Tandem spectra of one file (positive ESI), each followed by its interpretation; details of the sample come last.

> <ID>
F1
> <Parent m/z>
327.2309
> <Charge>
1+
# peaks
• 81.0698 → 4 (C6H9+)
• 95.0852 → 9 (C7H11+)
• 121.1015 → 4 (C9H13+)
• 131.0853 → 13 (C10H11+)
• 145.1006 → 12 (C11H13+)
• 155.0856 → 6 (C12H11+)
• 169.1014 → 13 (C13H13+)
• 173.1318 → 29 (C13H17+)
• 183.1164 → 13 (C14H15+)
• 185.1318 → 9 (C14H17+)
• 197.1321 → 12 (C15H17+)
• 209.1328 → 7 (C16H17+)
• 211.1487 → 7
• 225.1637 → 16 (C17H21+)
• 267.2107 → 100 (C20H27+ (loss of C2H4O2))
• 327.2314 → 25 (C22H31O2+ precursor)
-> The ion is C22H31O2+. Retention 165 s.

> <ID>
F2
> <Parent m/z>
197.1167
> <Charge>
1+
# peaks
• 77.0382 → 6 (C6H5+)
• 79.0537 → 8 (C6H7+)
• 81.0696 → 6 (C6H9+)
• 91.0539 → 40 (C7H7+)
• 93.0695 → 17 (C7H9+)
• 95.0489 → 6 (C6H7O+)
• 105.0695 → 52 (C8H9+ (loss of C3H8O3))
• 107.0852 → 40 (C8H11+ (loss of C3H6O3))
• 109.1009 → 5 (C8H13+ (loss of C3H4O3))
• 117.0694 → 4 (C9H9+ (loss of C2H8O3))
• 119.0853 → 7 (C9H11+ (loss of C2H6O3))
• 121.0644 → 4 (C8H9O+ (loss of C3H8O2))
• 131.0856 → 4 (C10H11+ (loss of CH6O3))
• 133.1010 → 51 (C10H13+ (loss of CH2O2 + H2O))
• 135.1166 → 32 (C10H15+ (loss of CH2O3))
• 161.0960 → 19 (C11H13O+ (loss of 2 H2O))
• 179.1065 → 75 (C11H15O2+ (loss of H2O))
• 197.1172 → 100 (C11H17O3+ precursor)
-> Neutral formula C11H16O3 ([M+H]+); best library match Loliolide, SMILES C1(=O)C=C2C(C)(C)CC(O)CC2(C)O1. Retention 320 s.

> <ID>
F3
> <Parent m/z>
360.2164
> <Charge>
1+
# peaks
• 105.0695 → 59 (C8H9+)
• 122.0964 → 33 (C8H12N+)
• 164.1070 → 100 (C10H14NO+)
• 197.1176 → 5 (C11H17O3+)
-> The ion is C21H30NO4+. Retention 320 s.

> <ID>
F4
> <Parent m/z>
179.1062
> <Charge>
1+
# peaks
• 79.0538 → 5 (C6H7+)
• 91.0534 → 26 (C7H7+ (loss of C4H8O2))
• 105.0695 → 37 (C8H9+ (loss of C3H6O2))
• 107.0848 → 22 (C8H11+ (loss of C3H4O2))
• 119.0851 → 7 (C9H11+ (loss of C2H4O2))
• 133.1007 → 38 (C10H13+ (loss of CH2O2))
• 179.1068 → 100 (C11H15O2+ precursor)
-> The ion is C11H15O2+. Retention 322 s.

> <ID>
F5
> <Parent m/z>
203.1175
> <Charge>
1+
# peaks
• 104.0702 → 13
• 117.0694 → 10 (C9H9+ (loss of C3H6N2O))
• 144.0806 → 100 (C10H10N+ (loss of C2H5NO))
-> C12H15N2O+; most likely C12H14N2O as [M+H]+. No structure assigned. Retention 372 s.
Ranked candidates for C12H14N2O [M+H]+: 0.19 N-Acetyltryptamine, CC(=O)NCCc1c[nH]c2ccccc12 | 0.81 other

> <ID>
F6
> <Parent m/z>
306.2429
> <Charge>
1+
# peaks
• 81.0698 → 4 (C6H9+)
• 93.0694 → 6 (C7H9+)
• 98.0960 → 9 (C6H12N+)
• 109.1005 → 13 (C8H13+)
• 124.1121 → 4 (C8H14N+)
• 133.1002 → 5 (C10H13+)
• 166.1589 → 46 (C11H20N+)
• 306.2425 → 100 (C19H32NO2+ precursor)
-> The ion is C19H32NO2+. Retention 423 s.

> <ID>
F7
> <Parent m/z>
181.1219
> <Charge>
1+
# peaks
• 77.0379 → 4 (C6H5+)
• 79.0538 → 7 (C6H7+)
• 81.0695 → 4 (C6H9+)
• 91.0538 → 13 (C7H7+ (loss of C4H10O2))
• 93.0696 → 17 (C7H9+ (loss of C4H8O2))
• 95.0852 → 7 (C7H11+ (loss of C4H6O2))
• 105.0696 → 10 (C8H9+ (loss of C3H8O2))
• 107.0852 → 21 (C8H11+ (loss of C3H6O2))
• 111.0446 → 2 (C6H7O2+ (loss of C5H10))
• 119.0854 → 5 (C9H11+ (loss of C2H6O2))
• 121.1009 → 10 (C9H13+ (loss of C2H4O2))
• 123.0806 → 2 (C8H11O+ (loss of C3H6O))
• 130.0776 → 2
• 135.1169 → 19 (C10H15+ (loss of CH2O2))
• 139.0756 → 3 (C8H11O2+ (loss of C3H6))
• 145.1013 → 5 (C11H13+ (loss of 2 H2O))
• 163.1116 → 12 (C11H15O+ (loss of H2O))
• 181.1223 → 100 (C11H17O2+ precursor)
-> Tentative: Dihydroactinidiolide (C11H16O2, [M+H]+), CC1(C)CCCC2(C)OC(=O)C=C12, or a close isomer. Retention 463 s.

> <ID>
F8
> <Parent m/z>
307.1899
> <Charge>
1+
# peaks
• 81.0693 → 5 (C6H9+)
• 105.0698 → 6 (C8H9+)
• 109.1006 → 100 (C8H13+)
• 127.1113 → 9 (C8H15O+)
• 137.0591 → 13 (C8H9O2+)
-> The ion is C18H27O4+. Retention 467 s.

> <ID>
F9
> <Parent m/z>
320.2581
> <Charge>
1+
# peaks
• 81.0692 → 5 (C6H9+)
• 93.0693 → 7 (C7H9+)
• 105.0698 → 5 (C8H9+)
• 112.1115 → 13 (C7H14N+)
• 138.1283 → 4 (C9H16N+)
• 180.1743 → 48 (C12H22N+)
• 320.2581 → 100 (C20H34NO2+ precursor)
-> The ion is C20H34NO2+. Retention 485 s.

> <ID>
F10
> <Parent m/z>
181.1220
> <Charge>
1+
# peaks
• 77.0381 → 4
• 79.0537 → 7 (C6H7+)
• 81.0696 → 4 (C6H9+)
• 91.0538 → 12 (C7H7+ (loss of C4H10O2))
• 93.0695 → 14 (C7H9+ (loss of C4H8O2))
• 95.0853 → 7 (C7H11+ (loss of C4H6O2))
• 97.0643 → 2 (C6H9O+ (loss of C5H8O))
• 105.0697 → 9 (C8H9+ (loss of C3H8O2))
• 107.0852 → 19 (C8H11+ (loss of C3H6O2))
• 108.0890 → 2
• 119.0854 → 4 (C9H11+ (loss of C2H6O2))
• 121.1009 → 9 (C9H13+ (loss of C2H4O2))
• 125.0596 → 2 (C7H9O2+ (loss of C4H8))
• 135.1166 → 18 (C10H15+ (loss of CH2O2))
• 139.0751 → 3 (C8H11O2+ (loss of C3H6))
• 145.1010 → 5 (C11H13+ (loss of 2 H2O))
• 163.1116 → 13 (C11H15O+ (loss of H2O))
• 181.1222 → 100 (C11H17O2+ precursor)
-> Putatively Dihydroactinidiolide (C11H16O2, [M+H]+): CC1(C)CCCC2(C)OC(=O)C=C12. Retention 495 s.

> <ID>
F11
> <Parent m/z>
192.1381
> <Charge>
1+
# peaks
• 91.0536 → 45 (C7H7+)
• 93.0701 → 5 (C7H9+ (loss of C5H9NO))
• 107.0859 → 5 (C8H11+ (loss of C4H7NO))
• 119.0489 → 100 (C8H7O+ (loss of C4H11N))
• 192.1377 → 83 (C12H18NO+ precursor)
-> The ion is C12H18NO+. Retention 508 s.

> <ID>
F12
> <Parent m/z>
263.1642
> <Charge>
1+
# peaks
• 81.0696 → 5 (C6H9+)
• 91.0543 → 10 (C7H7+)
• 105.0695 → 11 (C8H9+)
• 119.0856 → 12 (C9H11+)
• 133.1024 → 8
• 147.0805 → 9 (C10H11O+)
• 161.0971 → 8
• 203.1431 → 6 (C14H19O+ (loss of C2H4O2))
• 263.1641 → 100 (C16H23O3+ precursor)
-> The ion is C16H23O3+. Retention 552 s.

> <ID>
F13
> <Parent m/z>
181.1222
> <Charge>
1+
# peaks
• 79.0540 → 5 (C6H7+)
• 93.0698 → 15 (C7H9+ (loss of C4H8O2))
• 107.0854 → 18 (C8H11+ (loss of C3H6O2))
• 135.1167 → 17 (C10H15+ (loss of CH2O2))
• 181.1223 → 100 (C11H17O2+ precursor)
-> C11H17O2+; most likely C11H16O2 as [M+H]+. No structure assigned. Retention 569 s.
Ranked candidates for C11H16O2 [M+H]+: 0.07 Dihydroactinidiolide, CC1(C)CCCC2(C)OC(=O)C=C12 | 0.04 1-methyl-4-oxatricyclo[4.3.1.13,8]undecan-5-one, CC12CC3CC(C1)OC(=O)C(C3)C2 | 0.03 Myrtenyl formate, CC1(C)C2CC=C(COC=O)C1C2 | 0.86 other

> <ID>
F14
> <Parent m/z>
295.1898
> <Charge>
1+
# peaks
• 81.0698 → 23 (C6H9+)
• 95.0853 → 9 (C7H11+)
• 109.0643 → 11 (C7H9O+)
• 111.0438 → 10 (C6H7O2+)
• 119.0858 → 9 (C9H11+)
• 131.0850 → 6 (C10H11+)
• 137.0594 → 100 (C8H9O2+)
• 147.1165 → 5 (C11H15+)
• 161.0978 → 4
• 277.1805 → 69
-> C17H27O4+; most likely C17H26O4 as [M+H]+. No structure assigned. Retention 606 s.

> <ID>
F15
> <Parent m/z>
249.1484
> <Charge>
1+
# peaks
• 81.0692 → 28 (C6H9+)
• 105.0699 → 11 (C8H9+)
• 109.0642 → 14 (C7H9O+)
• 111.0436 → 8 (C6H7O2+)
• 119.0850 → 7 (C9H11+)
• 131.0856 → 5 (C10H11+)
• 137.0591 → 100 (C8H9O2+)
• 151.0751 → 4 (C9H11O2+ (loss of C6H10O))
• 203.1422 → 7 (C14H19O+ (loss of CH2O2))
• 247.1675 → 8
• 249.1480 → 15 (C15H21O3+ precursor)
-> The ion is C15H21O3+. Retention 609 s.

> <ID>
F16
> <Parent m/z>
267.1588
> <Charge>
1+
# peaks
• 81.0688 → 24 (C6H9+)
• 95.0851 → 6 (C7H11+)
• 109.0645 → 15 (C7H9O+)
• 119.0855 → 8 (C9H11+)
• 125.0588 → 4 (C7H9O2+)
• 133.1006 → 5 (C10H13+)
• 137.0590 → 100 (C8H9O2+)
• 139.1109 → 12 (C9H15O+)
• 145.1004 → 5 (C11H13+)
• 151.0745 → 4 (C9H11O2+)
• 203.1423 → 6 (C14H19O+ (loss of CH2O2 + H2O))
• 221.1521 → 11 (C14H21O2+ (loss of CH2O2))
• 249.1474 → 74 (C15H21O3+ (loss of H2O))
-> The ion is C15H23O4+. Retention 609 s.

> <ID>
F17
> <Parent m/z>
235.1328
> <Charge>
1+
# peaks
• 79.0533 → 6 (C6H7+)
• 91.0539 → 16 (C7H7+)
• 105.0695 → 15 (C8H9+)
• 107.0849 → 5 (C8H11+)
• 117.0694 → 11 (C9H9+)
• 119.0852 → 18 (C9H11+)
• 121.1015 → 3 (C9H13+)
• 129.0701 → 6 (C10H9+)
• 131.0854 → 7 (C10H11+)
• 133.1010 → 5 (C10H13+)
• 142.0771 → 9 (C11H10+•)
• 145.1007 → 4 (C11H13+ (loss of C3H6O3))
• 147.1167 → 9 (C11H15+ (loss of C3H4O3))
• 157.1003 → 3 (C12H13+ (loss of C2H6O3))
• 175.1117 → 7 (C12H15O+ (loss of C2H4O2))
• 187.1470 → 3
• 191.0703 → 3 (C11H11O3+ (loss of C3H8))
• 235.1326 → 100 (C14H19O3+ precursor)
-> The ion is C14H19O3+. Retention 627 s.

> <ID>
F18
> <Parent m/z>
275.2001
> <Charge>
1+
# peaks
• 91.0535 → 42 (C7H7+)
• 93.0695 → 43 (C7H9+)
• 105.0695 → 74 (C8H9+)
• 107.0850 → 39 (C8H11+)
• 109.0644 → 34 (C7H9O+)
• 111.0802 → 38 (C7H11O+)
• 119.0853 → 66 (C9H11+)
• 121.1010 → 51 (C9H13+)
• 131.0850 → 58 (C10H11+)
• 133.1010 → 52 (C10H13+)
• 135.0798 → 58 (C9H11O+)
• 143.0850 → 37 (C11H11+)
• 145.1010 → 50 (C11H13+)
• 157.1009 → 49 (C12H13+)
• 159.1166 → 79 (C12H15+)
• 173.1321 → 100 (C13H17+)
• 257.1895 → 54 (C18H25O+ (loss of H2O))
• 275.2001 → 48 (C18H27O2+ precursor)
-> The ion is C18H27O2+. Retention 630 s.

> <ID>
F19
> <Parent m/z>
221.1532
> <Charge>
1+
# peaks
• 81.0697 → 5 (C6H9+)
• 91.0539 → 6 (C7H7+)
• 95.0853 → 6 (C7H11+)
• 105.0694 → 8 (C8H9+)
• 109.0647 → 10 (C7H9O+)
• 119.0854 → 9 (C9H11+)
• 123.0804 → 10 (C8H11O+ (loss of C6H10O))
• 133.1012 → 13 (C10H13+ (loss of C4H8O2))
• 135.1158 → 2 (C10H15+ (loss of C4H6O2))
• 145.1012 → 4 (C11H13+ (loss of C3H8O2))
• 151.0753 → 22 (C9H11O2+ (loss of C5H10))
• 161.1324 → 20 (C12H17+ (loss of C2H4O2))
• 165.0908 → 4 (C10H13O2+ (loss of C4H8))
• 179.1427 → 2 (C12H19O+ (loss of C2H2O))
• 221.1537 → 100 (C14H21O2+ precursor)
-> The ion is C14H21O2+. Retention 637 s.

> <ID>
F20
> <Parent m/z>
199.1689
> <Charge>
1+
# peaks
• 69.0696 → 24 (C5H9+)
• 81.0696 → 36 (C6H9+)
• 83.0853 → 74 (C6H11+)
• 85.1005 → 12 (C6H13+)
• 95.0855 → 26 (C7H11+)
• 97.1011 → 61 (C7H13+)
• 107.0856 → 41 (C8H11+ (loss of C4H12O2))
• 111.0804 → 39 (C7H11O+ (loss of C5H12O))
• 115.0753 → 18 (C6H11O2+ (loss of C6H12))
• 121.1011 → 22 (C9H13+ (loss of C3H10O2))
• 125.0961 → 39 (C8H13O+ (loss of C4H10O))
• 130.1233 → 9
• 133.1013 → 11 (C10H13+ (loss of C2H10O2))
• 139.1479 → 18 (C10H19+ (loss of C2H4O2))
• 149.0953 → 11
• 163.1481 → 100 (C12H19+ (loss of 2 H2O))
• 181.1589 → 65 (C12H21O+ (loss of H2O))
-> The ion is C12H23O2+. Likely class: Lactones. Retention 645 s.

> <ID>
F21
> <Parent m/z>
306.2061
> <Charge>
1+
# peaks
• 81.0696 → 2 (C6H9+)
• 91.0541 → 15 (C7H7+)
• 93.0697 → 4 (C7H9+)
• 105.0694 → 10 (C8H9+)
• 117.0702 → 5 (C9H9+)
• 128.0623 → 3 (C10H8+•)
• 143.0854 → 9 (C11H11+)
• 161.0963 → 6 (C11H13O+)
• 174.1279 → 12 (C12H16N+)
• 306.2069 → 100 (C18H28NO3+ precursor)
-> The ion is C18H28NO3+. Retention 648 s.
Ranked candidates for C18H27NO3 [M+H]+: 0.23 COC1CCC2CC3C4C=CC(O)C5OC1C2C45CCN3C | 0.04 Preubetain E, CN1C(CCCCCC(=O)O)CC(O)C1Cc1ccccc1 | 0.04 COC1=CCC2C3CC4CCC(O)C5OC1C2(CCN3C)C45 | 0.69 other

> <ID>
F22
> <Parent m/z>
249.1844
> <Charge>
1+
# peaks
• 79.0537 → 53 (C6H7+)
• 81.0693 → 21 (C6H9+)
• 91.0540 → 71 (C7H7+)
• 93.0695 → 67 (C7H9+)
• 95.0853 → 20 (C7H11+)
• 105.0695 → 55 (C8H9+)
• 107.0852 → 33 (C8H11+)
• 119.0853 → 45 (C9H11+)
• 121.1008 → 27 (C9H13+)
• 131.0852 → 17 (C10H11+)
• 133.1011 → 29 (C10H13+)
• 135.1164 → 17 (C10H15+)
• 147.1164 → 24 (C11H15+)
• 149.1320 → 10 (C11H17+)
• 179.0705 → 14
• 193.1221 → 13 (C12H17O2+ (loss of C4H8))
• 231.1380 → 18
• 249.1848 → 100 (C16H25O2+ precursor)
-> The ion is C16H25O2+. Retention 649 s.

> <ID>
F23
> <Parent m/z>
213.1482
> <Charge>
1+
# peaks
• 81.0695 → 10 (C6H9+)
• 83.0851 → 9 (C6H11+)
• 91.0536 → 16 (C7H7+)
• 93.0694 → 21 (C7H9+)
• 95.0852 → 13 (C7H11+)
• 97.0644 → 24 (C6H9O+)
• 105.0691 → 13 (C8H9+)
• 107.0852 → 24 (C8H11+)
• 109.0646 → 7 (C7H9O+)
• 111.0437 → 78 (C6H7O2+)
• 125.0595 → 46 (C7H9O2+ (loss of C5H12O))
• 135.1169 → 22 (C10H15+ (loss of C2H6O3))
• 139.0752 → 8 (C8H11O2+ (loss of C4H10O))
• 145.1010 → 13 (C11H13+ (loss of CH8O3))
• 153.1278 → 7 (C10H17O+ (loss of C2H4O2))
• 163.1116 → 28 (C11H15O+ (loss of CH6O2))
• 181.1222 → 100 (C11H17O2+ (loss of CH4O))
• 195.1378 → 8 (C12H19O2+ (loss of H2O))
-> The ion is C12H21O3+. Retention 654 s.

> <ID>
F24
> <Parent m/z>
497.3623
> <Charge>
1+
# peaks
• 81.0693 → 8 (C6H9+)
• 93.0697 → 10 (C7H9+)
• 105.0696 → 10 (C8H9+)
• 109.1010 → 8 (C8H13+)
• 119.0854 → 10 (C9H11+)
• 131.0857 → 11 (C10H11+)
• 147.1167 → 10 (C11H15+)
• 159.1168 → 9 (C12H15+)
• 171.1170 → 9 (C13H15+)
• 185.1323 → 9 (C14H17+)
• 187.1471 → 4 (C14H19+)
• 197.1325 → 6 (C15H17+)
• 199.1471 → 4 (C15H19+)
• 213.1643 → 5
• 249.1849 → 5 (C16H25O2+)
• 461.3410 → 8 (C32H45O2+ (loss of 2 H2O))
• 479.3536 → 10
• 497.3625 → 100 (C32H49O4+ precursor)
-> The ion is C32H49O4+. Retention 655 s.

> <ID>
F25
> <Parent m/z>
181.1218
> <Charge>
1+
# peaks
• 77.0380 → 8 (C6H5+)
• 91.0535 → 20 (C7H7+ (loss of C4H10O2))
• 93.0694 → 19 (C7H9+ (loss of C4H8O2))
• 95.0850 → 10 (C7H11+ (loss of C4H6O2))
• 107.0849 → 18 (C8H11+ (loss of C3H6O2))
• 109.0646 → 5 (C7H9O+ (loss of C4H8O))
• 111.0434 → 38 (C6H7O2+ (loss of C5H10))
• 113.0591 → 3 (C6H9O2+ (loss of C5H8))
• 119.0848 → 3 (C9H11+ (loss of C2H6O2))
• 121.1009 → 4 (C9H13+ (loss of C2H4O2))
• 125.0592 → 35 (C7H9O2+ (loss of C4H8))
• 127.0752 → 3 (C7H11O2+ (loss of C4H6))
• 135.1164 → 20 (C10H15+ (loss of CH2O2))
• 138.0674 → 8 (C8H10O2+•)
• 145.1009 → 10 (C11H13+ (loss of 2 H2O))
• 163.1110 → 19 (C11H15O+ (loss of H2O))
• 164.1148 → 3
• 181.1217 → 100 (C11H17O2+ precursor)
-> The ion is C11H17O2+. Retention 658 s.

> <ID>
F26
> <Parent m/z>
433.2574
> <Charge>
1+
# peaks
• 105.0693 → 22 (C8H9+)
• 109.1007 → 23 (C8H13+)
• 131.0853 → 21 (C10H11+)
• 143.0849 → 34 (C11H11+)
• 155.0849 → 42 (C12H11+)
• 157.1005 → 26 (C12H13+)
• 169.1007 → 35 (C13H13+)
• 171.1163 → 20 (C13H15+)
• 183.1164 → 42 (C14H15+)
• 195.1163 → 21 (C15H15+)
• 197.1319 → 43 (C15H17+)
• 207.1164 → 20 (C16H15+)
• 213.1269 → 28 (C15H17O+)
• 225.1274 → 30 (C16H17O+)
• 239.1421 → 23 (C17H19O+)
• 253.1947 → 35 (C19H25+)
• 263.1792 → 22
• 281.1893 → 100 (C20H25O+)
-> The ion is C25H37O6+. Retention 663 s.

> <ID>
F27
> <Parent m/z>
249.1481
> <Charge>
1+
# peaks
• 79.0535 → 7 (C6H7+)
• 91.0537 → 27 (C7H7+)
• 93.0694 → 11 (C7H9+)
• 105.0694 → 39 (C8H9+)
• 117.0694 → 7 (C9H9+)
• 119.0853 → 37 (C9H11+)
• 128.0616 → 7 (C10H8+•)
• 131.0858 → 9 (C10H11+)
• 133.1006 → 27 (C10H13+)
• 143.0851 → 8 (C11H11+)
• 147.0802 → 10 (C10H11O+)
• 156.0932 → 15 (C12H12+•)
• 161.1324 → 17 (C12H17+ (loss of C3H4O3))
• 171.1159 → 7 (C13H15+ (loss of C2H6O3))
• 189.1271 → 16 (C13H17O+ (loss of C2H4O2))
• 202.0983 → 11 (C13H14O2+•)
• 231.1748 → 8
• 249.1483 → 100 (C15H21O3+ precursor)
-> The ion is C15H21O3+. Retention 665 s.

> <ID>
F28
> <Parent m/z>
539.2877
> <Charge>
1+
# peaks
• 73.0276 → 5 (C3H5O2+)
• 81.0693 → 5 (C6H9+)
• 85.0275 → 7 (C4H5O2+)
• 95.0849 → 10 (C7H11+)
• 109.0278 → 21 (C6H5O2+)
• 111.0434 → 17 (C6H7O2+)
• 127.0390 → 12 (C6H7O3+)
• 151.0068 → 4
• 191.0005 → 9 (C6H7O5S+)
• 239.2367 → 22 (C16H31O+)
• 539.2867 → 100 (C25H47O10S+ precursor)
-> The ion is C25H47O10S+. Another ion of the same compound would help confirm this. Retention 676 s.

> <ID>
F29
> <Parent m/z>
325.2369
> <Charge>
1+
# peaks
• 79.0535 → 35 (C6H7+)
• 81.0693 → 37 (C6H9+)
• 91.0538 → 21 (C7H7+)
• 93.0692 → 57 (C7H9+)
• 95.0852 → 31 (C7H11+)
• 107.0850 → 31 (C8H11+)
• 121.1009 → 34 (C9H13+)
• 131.0852 → 22 (C10H11+)
• 133.1007 → 18 (C10H13+)
• 135.1164 → 46 (C10H15+)
• 145.1006 → 19 (C11H13+)
• 147.1167 → 16 (C11H15+)
• 149.1323 → 32 (C11H17+)
• 159.1162 → 15 (C12H15+)
• 205.1947 → 17 (C15H25+)
• 215.1788 → 58 (C16H23+)
• 233.1895 → 100 (C16H25O+ (loss of C3H8O3))
• 325.2369 → 36 (C19H33O4+ precursor)
-> The ion is C19H33O4+. Retention 676 s.

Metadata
Organism or sample type: Dichothrix
Mass spectrometer: impact II
Preparation in this study: Organic extracts (MeOH; BuOH and EtOAc fractions of Dichothrix) analyzed by LC-MS/MS on a Bruker impact II.
Extract: ethyl acetate
Dataset: Sea Urchin Feeding studies
Accession: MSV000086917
